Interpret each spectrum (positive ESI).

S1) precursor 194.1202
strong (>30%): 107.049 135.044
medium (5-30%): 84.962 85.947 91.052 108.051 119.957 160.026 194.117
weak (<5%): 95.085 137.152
Ion formula C11H16NO2+; adduct and structure open. Retention 4.6 min.
Peaks: 95.085 = C7H11+; 107.049 = C7H7O+; 135.044 = C8H7O2+; 194.117 = precursor

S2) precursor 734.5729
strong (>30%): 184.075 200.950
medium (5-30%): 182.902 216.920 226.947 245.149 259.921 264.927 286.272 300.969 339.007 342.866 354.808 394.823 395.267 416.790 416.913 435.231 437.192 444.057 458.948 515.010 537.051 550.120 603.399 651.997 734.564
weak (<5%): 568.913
PC 32:0, C40H80NO8P, [M+H]+; phosphatidylcholine by its class-specific fragments. Retention 6.2 min.
Peaks: 184.075 = C12H10NO+; 734.564 = precursor

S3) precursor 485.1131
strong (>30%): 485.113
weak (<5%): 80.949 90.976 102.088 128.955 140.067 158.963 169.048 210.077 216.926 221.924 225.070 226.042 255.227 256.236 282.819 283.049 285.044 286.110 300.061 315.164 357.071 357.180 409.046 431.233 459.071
Ion formula C23H21F3N2NaO3S+; adduct and structure open. Another ion of the same compound would help confirm this. Retention 6.8 min.
Peaks: 210.077 = C8H14F2NOS+; 409.046 = C21H13F3NaO2S+; 485.113 = precursor

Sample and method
Instrument: maXis
Run type: blank
Method: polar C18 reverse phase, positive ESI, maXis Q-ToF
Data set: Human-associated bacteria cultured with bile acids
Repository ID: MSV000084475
